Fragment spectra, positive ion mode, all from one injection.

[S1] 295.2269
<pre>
81.0701 100 C6H9+
277.2162 90 C18H29O2+ (loss of H2O)
295.2268 75 precursor
95.0856 72 C7H11+
107.0857 58 C8H11+ (loss of C10H20O3)
93.0700 55 C7H9+
67.0546 51 C5H7+
109.1014 51 C8H13+ (loss of C10H18O3)
121.1014 47 C9H13+ (loss of C9H18O3)
279.2321 45
69.0702 38 C5H9+
83.0857 33 C6H11+
57.0704 32 C4H9+
125.0964 31 C8H13O+ (loss of C10H18O2)
165.1275 31 C11H17O+ (loss of C7H14O2)
135.1171 31 C10H15+ (loss of C8H16O3)
79.0544 31 C6H7+
97.1013 31 C7H13+ (loss of C11H18O3)
133.1015 30 C10H13+ (loss of C8H18O3)
151.1119 26 C10H15O+ (loss of C8H16O2)
71.0858 26 C5H11+
161.1327 26 C12H17+ (loss of C6H14O3)
147.1171 23 C11H15+ (loss of C7H16O3)
278.2200 22
105.0700 21 C8H9+ (loss of C10H22O3)
55.0547 21 C4H7+
149.1326 21 C11H17+ (loss of C7H14O3)
139.1121 21 C9H15O+ (loss of C9H16O2)
</pre>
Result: Composition C18H31O3+; not identified further. Retention time: 290 s.

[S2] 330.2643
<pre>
81.0701 100 C6H9+
109.1014 78 C8H13+
67.0546 77 C5H7+
95.0856 65 C7H11+
93.0700 59 C7H9+
277.2162 52 C18H29O2+ (loss of 2 H2O + NH3)
69.0702 45 C5H9+
155.1068 43 C9H15O2+ (loss of C9H21NO2)
173.1175 42 C9H17O3+ (loss of C9H19NO)
83.0857 35 C6H11+
121.1014 34 C9H13+
107.0857 33 C8H11+
279.2321 32
295.2269 30 C18H31O3+ (loss of H2O + NH3)
79.0544 30 C6H7+
97.1013 29 C7H13+
139.1122 27 C9H15O+ (loss of C9H21NO3)
119.0858 27 C9H11+
133.1015 26 C10H13+ (loss of C8H23NO4)
55.0547 26 C4H7+
135.1171 26 C10H15+ (loss of C8H21NO4)
125.0964 25 C8H13O+
123.1171 23 C9H15+
161.1326 22 C12H17+ (loss of C6H19NO4)
147.1171 20 C11H15+ (loss of C7H21NO4)
105.0701 18 C8H9+
91.0543 17 C7H7+
137.0965 16 C9H13O+ (loss of C9H23NO3)
</pre>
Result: Composition C18H36NO4+; not identified further. Retention time: 290 s.

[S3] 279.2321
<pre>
57.0704 100 C4H9+
95.0856 75 C7H11+ (loss of C11H20O2)
81.0701 73 C6H9+ (loss of C12H22O2)
279.2321 65 precursor
67.0546 51 C5H7+
109.1013 47 C8H13+ (loss of C10H18O2)
127.1121 40 C8H15O+ (loss of C10H16O)
135.1171 31 C10H15+ (loss of C8H16O2)
121.1014 29 C9H13+ (loss of C9H18O2)
93.0700 28 C7H9+ (loss of C11H22O2)
107.0857 26 C8H11+ (loss of C10H20O2)
69.0702 22 C5H9+
123.1171 17 C9H15+ (loss of C9H16O2)
79.0543 17 C6H7+
71.0858 15 C5H11+
135.0808 15 C9H11O+ (loss of C9H20O)
83.0857 15 C6H11+ (loss of C12H20O2)
149.1326 13 C11H17+ (loss of C7H14O2)
149.0965 12 C10H13O+ (loss of C8H18O)
119.0858 12 C9H11+ (loss of C9H20O2)
261.2210 12 C18H29O+ (loss of H2O)
147.1169 11 C11H15+ (loss of C7H16O2)
173.1329 11
131.0861 11 C10H11+ (loss of C8H20O2)
137.1331 11 C10H17+ (loss of C8H14O2)
133.1016 10 C10H13+ (loss of C8H18O2)
153.1275 9 C10H17O+ (loss of C8H14O)
145.1016 8 C11H13+ (loss of C7H18O2)
</pre>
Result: Composition C18H31O2+; not identified further. Retention time: 292 s.

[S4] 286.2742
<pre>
286.2740 100 precursor
256.2633 39 C16H34NO+ (loss of CH2O)
268.2634 31 C17H34NO+ (loss of H2O)
60.0448 17 C2H6NO+
240.2685 10 C16H34N+ (loss of CH2O2)
95.0855 8 C7H11+ (loss of C10H25NO2)
270.2791 7
81.0700 7 C6H9+
257.2667 7
269.2667 6
69.0702 5 C5H9+
83.0856 5 C6H11+
57.0703 5 C4H9+
56.0499 5 C3H6N+
109.1013 4 C8H13+ (loss of C9H23NO2)
71.0858 4 C5H11+
250.2529 4 C17H32N+ (loss of 2 H2O)
67.0545 3 C5H7+
97.1012 3 C7H13+ (loss of C10H23NO2)
226.2529 3 C15H32N+ (loss of C2H4O2)
86.0601 3 C4H8NO+
123.1170 2 C9H15+ (loss of C8H21NO2)
93.0699 2 C7H9+ (loss of C10H27NO2)
121.1013 2 C9H13+ (loss of C8H23NO2)
55.0547 2 C4H7+
241.2720 2
85.1012 2 C6H13+
83.0492 2 C5H7O+
</pre>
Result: Composition C17H36NO2+; not identified further. Class: Organooxygen compounds. Retention time: 294 s.

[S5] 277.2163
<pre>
277.2162 100 precursor
93.0699 53 C7H9+ (loss of C11H20O2)
95.0856 46 C7H11+ (loss of C11H18O2)
81.0700 45 C6H9+ (loss of C12H20O2)
107.0856 43 C8H11+ (loss of C10H18O2)
69.0702 40 C5H9+
119.0857 39 C9H11+ (loss of C9H18O2)
121.1014 31 C9H13+ (loss of C9H16O2)
109.1013 31 C8H13+ (loss of C10H16O2)
135.1171 30 C10H15+ (loss of C8H14O2)
79.0544 25 C6H7+ (loss of C12H22O2)
123.1170 24 C9H15+ (loss of C9H14O2)
133.1015 24 C10H13+ (loss of C8H16O2)
105.0700 23 C8H9+ (loss of C10H20O2)
67.0546 22 C5H7+
161.1324 22 C12H17+ (loss of C6H12O2)
149.1326 20 C11H17+ (loss of C7H12O2)
145.1015 17 C11H13+ (loss of C7H16O2)
147.1171 16 C11H15+ (loss of C7H14O2)
163.1118 16 C11H15O+ (loss of C7H14O)
71.0858 16 C5H11+
99.0805 15 C6H11O+ (loss of C12H18O)
151.1119 15 C10H15O+ (loss of C8H14O)
201.1641 15 C15H21+ (loss of C3H8O2)
83.0857 14 C6H11+ (loss of C12H18O2)
137.0965 14 C9H13O+ (loss of C9H16O)
91.0542 14 C7H7+ (loss of C11H22O2)
259.2054 13 C18H27O+ (loss of H2O)
</pre>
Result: Composition C18H29O2+; not identified further. Retention time: 295 s.

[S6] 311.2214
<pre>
137.0965 100 C9H13O+ (loss of C9H18O3)
293.2112 85 C18H29O3+ (loss of H2O)
95.0856 36 C7H11+
81.0700 36 C6H9+
141.0913 35 C8H13O2+ (loss of C10H18O2)
275.2007 31 C18H27O2+ (loss of 2 H2O)
69.0702 28 C5H9+
109.1013 24 C8H13+
57.0704 24 C4H9+
85.0648 22 C5H9O+
93.0699 21 C7H9+
133.1014 20 C10H13+ (loss of C8H18O4)
277.2164 19
121.1013 19 C9H13+ (loss of C9H18O4)
67.0546 18 C5H7+
294.2152 17
107.0856 17 C8H11+
119.0856 16 C9H11+ (loss of C9H20O4)
135.1170 16 C10H15+ (loss of C8H16O4)
83.0857 16 C6H11+
123.1171 16 C9H15+ (loss of C9H16O4)
123.0807 15 C8H11O+ (loss of C10H20O3)
105.0700 15 C8H9+
295.2265 14
175.1483 14 C13H19+ (loss of C5H12O4)
173.1327 14
125.0965 13 C8H13O+ (loss of C10H18O3)
147.1172 13 C11H15+ (loss of C7H16O4)
</pre>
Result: Composition C18H31O4+; not identified further. Retention time: 296 s.

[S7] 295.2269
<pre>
137.0600 100 C8H9O2+ (loss of C10H22O)
93.0699 57 C7H9+
193.1227 54 C12H17O2+ (loss of C6H14O)
81.0700 33 C6H9+
277.1797 33
57.0703 27 C4H9+
95.0856 24 C7H11+
277.2156 22 C18H29O2+ (loss of H2O)
69.0702 22 C5H9+
121.1013 21 C9H13+ (loss of C9H18O3)
107.0856 20 C8H11+ (loss of C10H20O3)
67.0546 19 C5H7+
71.0858 19 C5H11+
111.0441 18 C6H7O2+ (loss of C12H24O)
109.1013 18 C8H13+ (loss of C10H18O3)
135.1170 17 C10H15+ (loss of C8H16O3)
83.0857 16 C6H11+
119.0859 15 C9H11+ (loss of C9H20O3)
133.1015 13 C10H13+ (loss of C8H18O3)
295.2261 13 precursor
147.1171 12 C11H15+ (loss of C7H16O3)
97.1011 11 C7H13+ (loss of C11H18O3)
151.1118 11 C10H15O+ (loss of C8H16O2)
79.0545 11 C6H7+
125.0965 10 C8H13O+ (loss of C10H18O2)
99.0805 9 C6H11O+ (loss of C12H20O2)
278.1834 9
105.0699 9 C8H9+ (loss of C10H22O3)
</pre>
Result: Composition C18H31O3+; not identified further. Retention time: 301 s.

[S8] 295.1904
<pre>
89.0598 100
71.0859 56 C5H11+
179.1069 48 C11H15O2+ (loss of C6H12O2)
151.0966 43 C6H15O4+ (loss of C11H12)
81.0701 37 C6H9+
95.0857 34 C7H11+
57.0704 33 C4H9+
137.0601 28 C8H9O2+ (loss of C9H18O2)
83.0856 27 C6H11+
133.0863 26
67.0546 25 C5H7+
277.1801 23 C17H25O3+ (loss of H2O)
93.0699 22 C7H9+
85.1013 21 C6H13+
254.2846 20
277.2170 20
69.0703 20 C5H9+
97.1014 19 C7H13+ (loss of C10H14O4)
121.1015 19 C9H13+ (loss of C8H14O4)
107.0856 19 C8H11+ (loss of C9H16O4)
109.1014 18 C8H13+ (loss of C9H14O4)
119.0857 14 C9H11+ (loss of C8H16O4)
99.0804 13 C6H11O+ (loss of C11H16O3)
135.1171 13 C10H15+ (loss of C7H12O4)
279.2321 13
123.1170 12 C9H15+ (loss of C8H12O4)
133.1015 12 C10H13+ (loss of C7H14O4)
193.1229 12 C12H17O2+ (loss of C5H10O2)
</pre>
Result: Composition C17H27O4+; not identified further. Retention time: 303 s.

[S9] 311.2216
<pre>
293.2111 100 C18H29O3+ (loss of H2O)
109.1014 33 C8H13+
294.2150 23
95.0856 22 C7H11+
275.2006 20 C18H27O2+ (loss of 2 H2O)
247.2056 18 C17H27O+ (loss of CH2O2 + H2O)
81.0701 18 C6H9+
69.0702 16 C5H9+
93.0700 15 C7H9+
57.0704 14 C4H9+
277.2163 14
67.0546 14 C5H7+
127.1120 14 C8H15O+ (loss of C10H16O3)
151.1120 13 C10H15O+ (loss of C8H16O3)
295.2281 13
125.0962 12 C8H13O+ (loss of C10H18O3)
121.1014 12 C9H13+ (loss of C9H18O4)
107.0857 12 C8H11+
71.0859 12 C5H11+
227.0704 11
83.0857 11 C6H11+
112.0759 10
167.1068 10 C10H15O2+ (loss of C8H16O2)
139.1122 9 C9H15O+ (loss of C9H16O3)
119.0858 9 C9H11+ (loss of C9H20O4)
163.1119 9 C11H15O+ (loss of C7H16O3)
181.1228 8 C11H17O2+ (loss of C7H14O2)
149.0963 8 C10H13O+ (loss of C8H18O3)
</pre>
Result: Composition C18H31O4+; not identified further. Retention time: 308 s.

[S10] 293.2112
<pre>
95.0492 100 C6H7O+ (loss of C12H22O2)
293.2109 83 precursor
151.1120 52 C10H15O+ (loss of C8H14O2)
223.1330 46 C13H19O3+ (loss of C5H10)
163.1118 41 C11H15O+ (loss of C7H14O2)
275.2007 34 C18H27O2+ (loss of H2O)
81.0701 25 C6H9+
149.0963 25 C10H13O+ (loss of C8H16O2)
95.0855 22 C7H11+ (loss of C11H18O3)
90.9767 21
109.1014 19 C8H13+ (loss of C10H16O3)
145.1015 19 C11H13+ (loss of C7H16O3)
55.0547 16 C4H7+
107.0857 16 C8H11+ (loss of C10H18O3)
67.0547 15 C5H7+
83.0857 15 C6H11+
121.1014 14 C9H13+ (loss of C9H16O3)
119.0858 14 C9H11+ (loss of C9H18O3)
105.0700 14 C8H9+ (loss of C10H20O3)
277.2166 13
165.1276 13 C11H17O+ (loss of C7H12O2)
133.1014 12 C10H13+ (loss of C8H16O3)
177.1278 12 C12H17O+ (loss of C6H12O2)
93.0700 12 C7H9+
131.0860 11 C10H11+ (loss of C8H18O3)
79.0544 11 C6H7+
125.0965 11 C8H13O+ (loss of C10H16O2)
159.1168 10 C12H15+ (loss of C6H14O3)
</pre>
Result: Composition C18H29O3+; not identified further. May be an in-source fragment of S9. Retention time: 310 s.

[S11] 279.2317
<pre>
81.0701 100 C6H9+ (loss of C12H22O2)
95.0855 81 C7H11+ (loss of C11H20O2)
109.1014 77 C8H13+ (loss of C10H18O2)
67.0546 70 C5H7+
123.1171 41 C9H15+ (loss of C9H16O2)
279.2317 30 precursor
149.0236 18
121.1015 16 C9H13+ (loss of C9H18O2)
69.0702 13 C5H9+
107.0858 12 C8H11+ (loss of C10H20O2)
93.0701 12 C7H9+ (loss of C11H22O2)
137.1331 11 C10H17+ (loss of C8H14O2)
133.1017 11 C10H13+ (loss of C8H18O2)
135.1173 10 C10H15+ (loss of C8H16O2)
64.9779 9
57.0705 8 C4H9+
131.0860 8 C10H11+ (loss of C8H20O2)
79.0545 8 C6H7+
97.1014 7 C7H13+ (loss of C11H18O2)
219.0573 7
149.1328 7 C11H17+ (loss of C7H14O2)
91.0544 7 C7H7+ (loss of C11H24O2)
159.1169 7
55.0548 6 C4H7+
83.0857 6 C6H11+ (loss of C12H20O2)
163.1487 6 C12H19+ (loss of C6H12O2)
110.1049 6
119.0859 6 C9H11+ (loss of C9H20O2)
</pre>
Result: Composition C18H31O2+; not identified further. Class: Fatty Acyls. Retention time: 318 s.

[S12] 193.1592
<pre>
135.1171 100 C10H15+ (loss of C3H6O)
175.1484 46 C13H19+ (loss of H2O)
89.0598 45
193.1592 38 precursor
93.0699 30 C7H9+ (loss of C6H12O)
107.0857 22 C8H11+ (loss of C5H10O)
133.1014 19 C10H13+ (loss of C3H8O)
119.0858 19 C9H11+ (loss of C4H10O)
135.0444 19
109.1015 17 C8H13+ (loss of C5H8O)
81.0700 15 C6H9+ (loss of C7H12O)
137.0964 15 C9H13O+ (loss of C4H8)
99.0806 13 C6H11O+ (loss of C7H10)
109.0649 12 C7H9O+ (loss of C6H12)
133.0863 11
123.0442 11
95.0856 10 C7H11+ (loss of C6H10O)
149.0599 9
105.0699 9 C8H9+ (loss of C5H12O)
87.0441 9
69.0702 9 C5H9+ (loss of C8H12O)
85.0650 8 C5H9O+ (loss of C8H12)
136.1205 8
59.0496 7 C3H7O+ (loss of C10H14)
58.0656 7
121.1015 6 C9H13+ (loss of C4H8O)
130.0172 6
111.9686 6
</pre>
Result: Composition C13H21O+; not identified further. Possibly formed in the source. Retention time: 319 s.

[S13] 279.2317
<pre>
81.0700 100 C6H9+ (loss of C12H22O2)
95.0856 97 C7H11+ (loss of C11H20O2)
109.1014 68 C8H13+ (loss of C10H18O2)
69.0702 67 C5H9+
83.0857 55 C6H11+ (loss of C12H20O2)
67.0545 53 C5H7+
97.1013 45 C7H13+ (loss of C11H18O2)
93.0699 40 C7H9+ (loss of C11H22O2)
133.1015 36 C10H13+ (loss of C8H18O2)
121.1014 36 C9H13+ (loss of C9H18O2)
71.0858 36 C5H11+
245.2265 33
123.1171 33 C9H15+ (loss of C9H16O2)
57.0704 31 C4H9+
107.0857 30 C8H11+ (loss of C10H20O2)
135.1171 29 C10H15+ (loss of C8H16O2)
55.0547 25 C4H7+
161.1324 22 C12H17+ (loss of C6H14O2)
111.1170 22 C8H15+ (loss of C10H16O2)
119.0858 20 C9H11+ (loss of C9H20O2)
147.1173 19 C11H15+ (loss of C7H16O2)
149.1328 18 C11H17+ (loss of C7H14O2)
279.2315 17 precursor
79.0544 16 C6H7+
97.0648 15 C6H9O+ (loss of C12H22O)
105.0701 15 C8H9+ (loss of C10H22O2)
243.2110 15 C18H27+ (loss of 2 H2O)
175.1485 15 C13H19+ (loss of C5H12O2)
</pre>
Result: Composition C18H31O2+; not identified further. Class: Fatty Acyls. Retention time: 334 s.

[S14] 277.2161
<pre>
93.0700 100 C7H9+ (loss of C11H20O2)
277.2162 95 precursor
135.1172 92 C10H15+ (loss of C8H14O2)
179.1433 80 C12H19O+ (loss of C6H10O)
121.1014 72 C9H13+ (loss of C9H16O2)
107.0856 72 C8H11+ (loss of C10H18O2)
81.0701 69 C6H9+ (loss of C12H20O2)
79.0544 58 C6H7+ (loss of C12H22O2)
95.0856 57 C7H11+ (loss of C11H18O2)
71.0858 55 C5H11+
67.0546 37 C5H7+
99.0806 30 C6H11O+ (loss of C12H18O)
149.1327 29 C11H17+ (loss of C7H12O2)
151.1118 27 C10H15O+ (loss of C8H14O)
91.0542 25 C7H7+ (loss of C11H22O2)
119.0859 25 C9H11+ (loss of C9H18O2)
105.0700 23 C8H9+ (loss of C10H20O2)
161.1326 22 C12H17+ (loss of C6H12O2)
109.1014 21 C8H13+ (loss of C10H16O2)
69.0702 19 C5H9+
133.1014 17 C10H13+ (loss of C8H16O2)
97.0649 16 C6H9O+ (loss of C12H20O)
145.1015 16 C11H13+ (loss of C7H16O2)
57.0704 15 C4H9+
64.9778 14
55.0547 13 C4H7+
259.2051 12 C18H27O+ (loss of H2O)
109.0650 12 C7H9O+ (loss of C11H20O)
</pre>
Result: Composition C18H29O2+; not identified further. Retention time: 335 s.

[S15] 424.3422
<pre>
85.0285 100 C4H5O2+
424.3423 34 precursor
89.0598 27
133.0863 19
165.0912 17 C10H13O2+
57.0704 14 C4H9+
69.0702 12 C5H9+
71.0858 10 C5H11+
81.0700 10 C6H9+
97.1013 10 C7H13+
85.1013 10 C6H13+
109.1014 9 C8H13+
95.0856 9 C7H11+
365.2693 8 C22H37O4+ (loss of C3H9N)
60.0812 8 C3H10N+
83.0857 7 C6H11+
111.1170 7 C8H15+
239.1492 6
407.3369 5
177.1126 5
86.0319 4
123.1169 4
125.1327 3
55.0548 3
144.1023 3
121.1015 3
263.2372 3
205.1228 3
</pre>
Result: acylcarnitine; CAR 18:2; C25H45NO4; [M+H]+. Retention time: 337 s.

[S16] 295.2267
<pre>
277.2164 100 C18H29O2+ (loss of H2O)
278.2479 95
81.0701 82 C6H9+
95.0856 80 C7H11+
67.0546 62 C5H7+
93.0700 58 C7H9+
279.2321 50
109.1013 48 C8H13+ (loss of C10H18O3)
121.1014 44 C9H13+ (loss of C9H18O3)
133.1016 44 C10H13+ (loss of C8H18O3)
69.0702 41 C5H9+
107.0856 38 C8H11+ (loss of C10H20O3)
151.1121 36 C10H15O+ (loss of C8H16O2)
161.1326 35 C12H17+ (loss of C6H14O3)
105.0701 31 C8H9+ (loss of C10H22O3)
261.2213 29
123.1170 28 C9H15+ (loss of C9H16O3)
165.1274 28 C11H17O+ (loss of C7H14O2)
259.2060 27 C18H27O+ (loss of 2 H2O)
149.1327 26 C11H17+ (loss of C7H14O3)
95.0492 26 C6H7O+
147.1172 25 C11H15+ (loss of C7H16O3)
79.0544 25 C6H7+
83.0856 24 C6H11+
135.1171 24 C10H15+ (loss of C8H16O3)
231.2108 24 C17H27+ (loss of CH2O2 + H2O)
71.0858 22 C5H11+
97.1013 22 C7H13+ (loss of C11H18O3)
</pre>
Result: Composition C18H31O3+; not identified further. Retention time: 344 s.

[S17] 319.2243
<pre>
319.2244 100 precursor
89.0597 20
57.0704 20 C4H9+
71.0858 14 C5H11+
85.1013 11 C6H13+
151.0966 11
133.0862 5
259.1330 1
107.0704 1 C4H11O3+
99.1170 1 C7H15+
58.0737 1
90.0631 1
72.0892 1
69.0702 1 C5H9+
152.1000 1
86.1046 1
109.1014 1
97.1013 1
81.0700 1
95.0856 1
111.1170 1
83.0857 1
67.0546 1
111.0804 1
</pre>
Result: Composition C18H32NaO3+; not identified further. This ion alone may not settle the call. Retention time: 346 s.

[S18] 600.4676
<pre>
89.0597 100 C4H9O2+
133.0862 57 C6H13O3+
177.1124 11 C8H17O4+
57.0703 9 C4H9+
71.0858 9 C5H11+
87.0441 8
85.1012 7 C6H13+
415.2537 5
221.1382 3
73.0650 3 C4H9O+
134.0897 3
59.0496 3
131.0706 3
73.0286 3
90.0631 3
</pre>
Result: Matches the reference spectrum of Polidocanol. Formula C30H62O10, ion [M+NH4]+, structure CCCCCCCCCCCCOCCOCCOCCOCCOCCOCCOCCOCCOCCO. Branching and double-bond position are not determined by this spectrum. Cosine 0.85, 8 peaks. Retention time: 352 s.

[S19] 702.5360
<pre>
89.0597 100 C4H9O2+
133.0862 53 C6H13O3+
71.0858 34 C5H11+
57.0703 32 C4H9+
85.1012 22 C6H13+
177.1123 13 C8H17O4+
87.0441 10 C4H7O2+
117.0912 8 C6H13O2+
73.0650 7 C4H9O+
90.0630 4
69.0702 4
134.0895 3
131.0706 3
99.1169 3
97.1013 3
111.1169 2
221.1383 2
</pre>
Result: Likely formula C35H72O12 ([M+NH4]+, ion C35H76NO12+). Class: Organooxygen compounds. Retention time: 361 s.
Structure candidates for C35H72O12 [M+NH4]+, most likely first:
- CCCCCCCCCCCCCOCCOCCOCCOCCOCCOCCOCCOCCOCCOCCOCCO 0.30
- CC(C)CCCCCCCCCCOCCOCCOCCOCCOCCOCCOCCOCCOCCOCCOCCO 0.08
- not listed 0.62

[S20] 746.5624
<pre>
89.0597 100 C4H9O2+
133.0862 51 C6H13O3+
57.0704 35 C4H9+
71.0858 33 C5H11+
85.1013 21 C6H13+
87.0441 14 C4H7O2+
177.1123 11 C8H17O4+
73.0650 8 C4H9O+
117.0912 8 C6H13O2+
69.0702 4
90.0631 4
134.0895 3
99.1169 3
131.0706 3
113.1326 2
183.2111 2
221.1383 2
111.1169 2
83.0856 2
97.1012 2
</pre>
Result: Likely formula C37H76O13 ([M+NH4]+, ion C37H80NO13+). Class: Organooxygen compounds. Retention time: 361 s.
Structure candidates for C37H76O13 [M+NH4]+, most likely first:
- CCCCCCCCCCCCCOCCOCCOCCOCCOCCOCCOCCOCCOCCOCCOCCOCCO 0.30
- CC(C)CCCCCCCCCCOCCOCCOCCOCCOCCOCCOCCOCCOCCOCCOCCOCCO 0.06
- not listed 0.64

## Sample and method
Sample origin: Homo sapiens
Mass spectrometer: Q Exactive
Study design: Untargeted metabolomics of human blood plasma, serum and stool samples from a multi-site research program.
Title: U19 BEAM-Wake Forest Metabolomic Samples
